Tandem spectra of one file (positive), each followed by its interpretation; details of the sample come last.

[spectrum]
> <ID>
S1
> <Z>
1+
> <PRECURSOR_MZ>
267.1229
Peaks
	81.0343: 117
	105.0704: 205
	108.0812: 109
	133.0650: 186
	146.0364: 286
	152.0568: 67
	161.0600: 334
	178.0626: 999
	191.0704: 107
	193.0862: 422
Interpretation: Main product ions: 193.0862 C11H13O3+, 161.0600 C10H9O2+, 105.0704 C8H9+. Ion formula C14H19O5+; adduct and structure open. (p = 0.99). Collision energy 27.5.

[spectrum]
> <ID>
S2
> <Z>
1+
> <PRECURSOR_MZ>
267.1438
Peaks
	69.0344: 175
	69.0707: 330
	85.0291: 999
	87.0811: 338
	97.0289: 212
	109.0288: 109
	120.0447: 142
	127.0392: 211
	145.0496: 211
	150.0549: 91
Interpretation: Peaks explained: 87.0811 C5H11O+, 85.0291 C4H5O2+. Likely formula C11H22O7 ([M+H]+, ion C11H23O7+). Likely class: Fatty Acyls. (p = 0.95). Collision energy 27.5.
Structure candidates for C11H22O7 [M+H]+, most likely first: 2-(hydroxymethyl)-6-(4-hydroxypentoxy)oxane-3,4,5-triol, CC(O)CCCOC1OC(CO)C(O)C(O)C1O, p=15%; CC(CCO)COC1OC(CO)C(O)C(O)C1O (in silico), p=3%; not listed, p=82%

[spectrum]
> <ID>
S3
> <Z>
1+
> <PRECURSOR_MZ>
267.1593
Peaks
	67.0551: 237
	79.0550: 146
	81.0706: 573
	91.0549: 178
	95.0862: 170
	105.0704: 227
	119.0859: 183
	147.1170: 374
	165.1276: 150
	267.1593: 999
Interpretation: Peaks explained: 147.1170 C11H15+, 81.0706 C6H9+, 67.0551 C5H7+. Ion formula C15H23O4+; adduct and structure open. (p = 1.00). Collision energy 27.5.

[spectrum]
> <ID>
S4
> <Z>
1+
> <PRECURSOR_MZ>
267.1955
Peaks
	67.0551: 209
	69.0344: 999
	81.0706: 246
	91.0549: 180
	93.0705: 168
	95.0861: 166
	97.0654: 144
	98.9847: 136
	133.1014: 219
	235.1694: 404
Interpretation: Main product ions: 235.1694 C15H23O2+, 133.1014 C10H13+, 81.0706 C6H9+, 69.0344 C4H5O+. Likely formula C16H26O3 ([M+H]+, ion C16H27O3+). (p = 0.94). Collision energy 27.5.

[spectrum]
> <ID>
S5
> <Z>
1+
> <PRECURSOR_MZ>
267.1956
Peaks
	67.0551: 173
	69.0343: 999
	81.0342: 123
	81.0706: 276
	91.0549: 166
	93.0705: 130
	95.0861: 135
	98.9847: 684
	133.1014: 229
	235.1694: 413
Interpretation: Fragment formulas: 235.1694 C15H23O2+, 69.0343 C4H5O+. Likely formula C16H26O3 ([M+H]+, ion C16H27O3+). (p = 0.93). Collision energy 27.5.

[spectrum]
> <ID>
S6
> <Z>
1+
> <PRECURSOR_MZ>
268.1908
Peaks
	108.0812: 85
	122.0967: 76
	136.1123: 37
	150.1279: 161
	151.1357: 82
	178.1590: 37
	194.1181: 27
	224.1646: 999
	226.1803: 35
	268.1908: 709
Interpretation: Main product ions: 224.1646 C13H22NO2+, 150.1279 C10H16N+, 108.0812 C7H10N+. Ion formula C15H26NO3+; adduct and structure open. (p = 0.96). Collision energy 27.5.

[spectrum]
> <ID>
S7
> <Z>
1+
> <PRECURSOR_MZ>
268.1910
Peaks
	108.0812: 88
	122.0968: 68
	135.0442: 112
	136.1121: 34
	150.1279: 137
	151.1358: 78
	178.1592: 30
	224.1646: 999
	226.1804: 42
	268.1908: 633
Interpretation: Fragments: 224.1646 C13H22NO2+, 150.1279 C10H16N+. Ion formula C15H26NO3+; adduct and structure open. (p = 0.96). Collision energy 27.5.

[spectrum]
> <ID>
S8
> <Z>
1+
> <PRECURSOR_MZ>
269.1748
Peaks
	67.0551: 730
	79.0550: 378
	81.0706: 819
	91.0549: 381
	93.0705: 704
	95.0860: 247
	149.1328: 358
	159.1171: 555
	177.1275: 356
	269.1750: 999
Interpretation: Fragments: 93.0705 C7H9+, 81.0706 C6H9+, 67.0551 C5H7+. Ion formula C15H25O4+; adduct and structure open. (p = 1.00). Collision energy 27.5.

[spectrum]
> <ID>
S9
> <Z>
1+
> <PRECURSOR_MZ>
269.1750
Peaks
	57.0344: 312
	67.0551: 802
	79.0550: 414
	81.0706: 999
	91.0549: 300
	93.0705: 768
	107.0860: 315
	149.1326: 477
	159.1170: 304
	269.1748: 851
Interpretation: Fragment formulas: 81.0706 C6H9+, 67.0551 C5H7+. Ion formula C15H25O4+; adduct and structure open. (p = 1.00). Collision energy 27.5.

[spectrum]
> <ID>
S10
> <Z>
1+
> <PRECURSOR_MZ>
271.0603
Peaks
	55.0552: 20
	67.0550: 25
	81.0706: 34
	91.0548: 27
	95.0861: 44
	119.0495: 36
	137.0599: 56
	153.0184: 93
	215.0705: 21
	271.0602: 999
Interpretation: Peaks explained: 215.0705 C13H11O3+, 153.0184 C7H5O4+, 119.0495 C8H7O+, 91.0548 C7H7+. Ion formula C15H11O5+; adduct and structure open. (p = 1.00). Collision energy 27.5.

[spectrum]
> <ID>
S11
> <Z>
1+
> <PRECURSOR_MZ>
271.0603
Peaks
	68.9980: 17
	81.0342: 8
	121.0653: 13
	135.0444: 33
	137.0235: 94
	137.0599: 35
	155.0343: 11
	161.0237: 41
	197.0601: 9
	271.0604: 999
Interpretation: Main product ions: 161.0237 C9H5O3+, 137.0235 C7H5O3+, 135.0444 C8H7O2+, 68.9980 C3HO2+. Ion formula C15H11O5+; adduct and structure open. (p = 1.00). Collision energy 27.5.

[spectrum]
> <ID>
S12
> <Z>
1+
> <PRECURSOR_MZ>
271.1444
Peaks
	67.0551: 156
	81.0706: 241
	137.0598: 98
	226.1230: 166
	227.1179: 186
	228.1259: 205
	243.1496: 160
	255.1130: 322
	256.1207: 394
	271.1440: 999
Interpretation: Fragment formulas: 255.1130 C15H15N2O2+, 81.0706 C6H9+. Likely formula C16H18N2O2 ([M+H]+, ion C16H19N2O2+). (p = 0.90). Collision energy 27.5.

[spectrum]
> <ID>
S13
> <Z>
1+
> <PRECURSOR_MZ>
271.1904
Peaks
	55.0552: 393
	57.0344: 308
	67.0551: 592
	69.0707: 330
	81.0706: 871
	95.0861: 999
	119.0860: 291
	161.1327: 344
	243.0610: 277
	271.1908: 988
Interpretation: Fragment formulas: 95.0861 C7H11+, 81.0706 C6H9+, 67.0551 C5H7+. Ion formula C15H27O4+; adduct and structure open. (p = 1.00). Collision energy 27.5.

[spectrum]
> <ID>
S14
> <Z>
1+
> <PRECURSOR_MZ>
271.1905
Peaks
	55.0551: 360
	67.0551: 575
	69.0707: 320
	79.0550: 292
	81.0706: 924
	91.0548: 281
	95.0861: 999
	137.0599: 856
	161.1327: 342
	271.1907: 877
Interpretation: Peaks explained: 137.0599 C8H9O2+, 95.0861 C7H11+, 81.0706 C6H9+. Ion formula C15H27O4+; adduct and structure open. (p = 1.00). Collision energy 27.5.

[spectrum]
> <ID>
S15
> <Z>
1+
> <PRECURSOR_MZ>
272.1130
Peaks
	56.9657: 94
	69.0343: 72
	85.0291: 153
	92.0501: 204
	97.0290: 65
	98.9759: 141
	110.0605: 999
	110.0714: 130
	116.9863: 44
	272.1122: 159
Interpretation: Fragments: 110.0605 C6H8NO+, 92.0501 C6H6N+. Likely formula C12H17NO6 ([M+H]+, ion C12H18NO6+). (p = 0.97). Collision energy 27.5.
Structure candidates for C12H17NO6 [M+H]+, most likely first: P-aminophenyl-alpha-galactopyranoside, Nc1ccc(OC2OC(CO)C(O)C(O)C2O)cc1, p=11%; not listed, p=89%

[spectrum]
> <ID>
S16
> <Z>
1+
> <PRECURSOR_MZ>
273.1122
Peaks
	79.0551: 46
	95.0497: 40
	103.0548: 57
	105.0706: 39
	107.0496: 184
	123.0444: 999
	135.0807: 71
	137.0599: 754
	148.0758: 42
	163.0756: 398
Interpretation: Peaks explained: 163.0756 C10H11O2+, 137.0599 C8H9O2+, 135.0807 C9H11O+, 123.0444 C7H7O2+, 107.0496 C7H7O+, 103.0548 C8H7+. Ion formula C16H17O4+; adduct and structure open. Likely class: Isoflavonoids. (p = 1.00). Collision energy 27.5.

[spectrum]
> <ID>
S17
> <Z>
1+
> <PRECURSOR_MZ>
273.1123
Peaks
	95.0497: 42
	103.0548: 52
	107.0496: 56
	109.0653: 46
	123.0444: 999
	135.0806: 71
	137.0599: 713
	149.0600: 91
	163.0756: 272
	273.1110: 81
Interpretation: Ion formula C16H17O4+; adduct and structure open. Likely class: Isoflavonoids. (p = 1.00). Collision energy 27.5.

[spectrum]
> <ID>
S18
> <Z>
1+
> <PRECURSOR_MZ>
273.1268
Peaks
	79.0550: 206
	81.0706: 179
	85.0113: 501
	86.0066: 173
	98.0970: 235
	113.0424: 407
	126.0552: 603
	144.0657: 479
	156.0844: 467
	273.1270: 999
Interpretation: Main product ions: 126.0552 C6H8NO2+, 85.0113 C4H5S+. Best ion formula, uncertain: C12H21N2O3S+. (p = 0.50). Collision energy 27.5.
Structure candidates for C12H20N2O3S [M+H]+, most likely first: CCC=CCC1NC(C(=O)NCCC(=O)O)CS1 (in silico), p=13%; not listed, p=87%

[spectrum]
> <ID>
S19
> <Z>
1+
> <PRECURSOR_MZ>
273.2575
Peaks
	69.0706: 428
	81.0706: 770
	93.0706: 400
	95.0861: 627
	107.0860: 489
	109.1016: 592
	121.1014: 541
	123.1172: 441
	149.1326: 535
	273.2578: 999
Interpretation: Fragments: 121.1014 C9H13+, 109.1016 C8H13+, 95.0861 C7H11+, 81.0706 C6H9+. Ion formula C20H33+; adduct and structure open. (p = 1.00). Collision energy 27.5.

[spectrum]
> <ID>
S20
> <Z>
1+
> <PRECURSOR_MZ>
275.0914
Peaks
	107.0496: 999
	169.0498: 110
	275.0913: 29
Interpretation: C15H14O5, seen as [M+H]+; assigned to phloretin, O=C(CCc1ccc(O)cc1)c1c(O)cc(O)cc1O. (p = 0.93). Collision energy 27.5.
Structure candidates for C15H14O5 [M+H]+, most likely first: phloretin, O=C(CCc1ccc(O)cc1)c1c(O)cc(O)cc1O, p=93%; not listed, p=7%

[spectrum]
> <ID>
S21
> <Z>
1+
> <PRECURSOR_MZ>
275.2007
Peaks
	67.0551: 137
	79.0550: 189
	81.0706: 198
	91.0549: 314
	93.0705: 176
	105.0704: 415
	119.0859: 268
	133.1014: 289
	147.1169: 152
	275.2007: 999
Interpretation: Fragments: 133.1014 C10H13+, 119.0859 C9H11+, 105.0704 C8H9+, 91.0549 C7H7+. Ion formula C18H27O2+; adduct and structure open. Likely class: Fatty Acyls. (p = 1.00). Collision energy 27.5.

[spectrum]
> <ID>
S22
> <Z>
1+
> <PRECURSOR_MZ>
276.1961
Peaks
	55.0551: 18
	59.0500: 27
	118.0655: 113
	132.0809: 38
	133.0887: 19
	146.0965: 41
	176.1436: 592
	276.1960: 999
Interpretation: Fragment formulas: 176.1436 C12H18N+, 146.0965 C10H12N+, 132.0809 C9H10N+, 118.0655 C8H8N+. Ion formula C17H26NO2+; adduct and structure open. (p = 0.99). Collision energy 27.5.

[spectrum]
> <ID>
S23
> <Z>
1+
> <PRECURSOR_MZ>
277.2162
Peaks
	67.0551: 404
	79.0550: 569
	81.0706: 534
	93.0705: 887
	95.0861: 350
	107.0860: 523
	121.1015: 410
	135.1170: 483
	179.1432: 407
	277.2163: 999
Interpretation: Fragment formulas: 135.1170 C10H15+, 121.1015 C9H13+, 107.0860 C8H11+, 93.0705 C7H9+, 81.0706 C6H9+, 79.0550 C6H7+. Ion formula C18H29O2+; adduct and structure open. (p = 1.00). Collision energy 27.5.

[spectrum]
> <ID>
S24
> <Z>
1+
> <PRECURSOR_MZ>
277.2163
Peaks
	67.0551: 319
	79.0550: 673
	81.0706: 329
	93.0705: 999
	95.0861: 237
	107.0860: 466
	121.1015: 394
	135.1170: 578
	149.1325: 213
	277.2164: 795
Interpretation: Assigned ions: 93.0705 C7H9+, 79.0550 C6H7+. Ion formula C18H29O2+; adduct and structure open. Likely class: Fatty Acyls. (p = 1.00). Collision energy 27.5.

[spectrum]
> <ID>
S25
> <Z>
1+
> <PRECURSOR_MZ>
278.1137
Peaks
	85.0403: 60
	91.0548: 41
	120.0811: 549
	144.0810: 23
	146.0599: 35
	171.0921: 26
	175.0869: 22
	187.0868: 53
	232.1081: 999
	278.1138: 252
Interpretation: Fragment formulas: 232.1081 C12H14N3O2+, 187.0868 C11H11N2O+, 120.0811 C8H10N+, 85.0403 C3H5N2O+. Ion formula C13H16N3O4+; adduct and structure open. Likely class: Carboxylic acids and derivatives. (p = 0.98). Collision energy 27.5.
Structure candidates for C13H15N3O4 [M+H]+, most likely first: O=C1NCC(C(=O)NC(Cc2ccccc2)C(=O)O)N1, p=41%; NC1C(=O)NC1C(=O)NC(Cc1ccccc1)C(=O)O (in silico), p=3%; O=C(NC(Cc1ccccc1)C(=O)O)NC1CNC1=O (in silico), p=3%; NC(C(=O)O)C1N=C(O)C(Cc2ccccc2)N=C1O (in silico), p=3%; not listed, p=50%

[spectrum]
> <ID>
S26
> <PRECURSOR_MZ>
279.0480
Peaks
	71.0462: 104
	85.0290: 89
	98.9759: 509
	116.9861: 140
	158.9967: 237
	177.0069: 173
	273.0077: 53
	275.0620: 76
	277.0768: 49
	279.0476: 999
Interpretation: Unknown. Collision energy 27.5.

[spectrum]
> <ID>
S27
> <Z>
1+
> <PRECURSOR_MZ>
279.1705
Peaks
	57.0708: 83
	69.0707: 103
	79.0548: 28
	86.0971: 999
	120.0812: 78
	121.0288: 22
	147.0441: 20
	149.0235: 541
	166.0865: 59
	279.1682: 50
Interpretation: Fragments: 149.0235 C8H5O3+, 86.0971 C5H12N+, 69.0707 C5H9+. Likely formula C15H22N2O3 ([M+H]+, ion C15H23N2O3+). Likely class: Carboxylic acids and derivatives. (p = 0.99). Collision energy 27.5.
Structure candidates for C15H22N2O3 [M+H]+, most likely first: H-Ile-Phe, CCC(C)C(N)C(=O)NC(Cc1ccccc1)C(=O)O, p=17%; H-Leu-Phe-OH, CC(C)CC(N)C(=O)NC(Cc1ccccc1)C(=O)O, p=6%; not listed, p=77%

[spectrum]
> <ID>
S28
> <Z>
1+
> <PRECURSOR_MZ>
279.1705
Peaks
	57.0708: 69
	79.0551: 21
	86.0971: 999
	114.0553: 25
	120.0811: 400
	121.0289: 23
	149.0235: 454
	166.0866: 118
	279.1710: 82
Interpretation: Fragments: 166.0866 C9H12NO2+, 149.0235 C8H5O3+, 120.0811 C8H10N+, 86.0971 C5H12N+, 57.0708 C4H9+. Likely formula C15H22N2O3 ([M+H]+, ion C15H23N2O3+). Likely class: Carboxylic acids and derivatives. (p = 0.98). Collision energy 27.5.
Structure candidates for C15H22N2O3 [M+H]+, most likely first: H-Ile-Phe, CCC(C)C(N)C(=O)NC(Cc1ccccc1)C(=O)O, p=17%; H-Leu-Phe-OH, CC(C)CC(N)C(=O)NC(Cc1ccccc1)C(=O)O, p=6%; not listed, p=77%

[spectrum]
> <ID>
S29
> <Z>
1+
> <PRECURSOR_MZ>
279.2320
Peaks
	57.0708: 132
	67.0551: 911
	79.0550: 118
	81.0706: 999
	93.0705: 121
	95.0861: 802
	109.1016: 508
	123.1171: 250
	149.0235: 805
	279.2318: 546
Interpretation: Fragments: 123.1171 C9H15+, 109.1016 C8H13+, 95.0861 C7H11+, 81.0706 C6H9+, 67.0551 C5H7+, 57.0708 C4H9+. Ion formula C18H31O2+; adduct and structure open. Likely class: Fatty Acyls. (p = 1.00). Collision energy 27.5.

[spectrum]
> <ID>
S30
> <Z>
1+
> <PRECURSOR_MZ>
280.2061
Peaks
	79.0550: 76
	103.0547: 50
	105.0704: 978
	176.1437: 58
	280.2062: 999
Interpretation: Fragments: 176.1437 C12H18N+, 105.0704 C8H9+, 79.0550 C6H7+. Ion formula C20H26N+; adduct and structure open. (p = 0.99). Collision energy 27.5.

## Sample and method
Study organism: Robinia pseudoacacia
Instrument: Q Exactive
Project: Reference metabolome of Robinia pseudoacacia, several tissues, redundant spectra removed
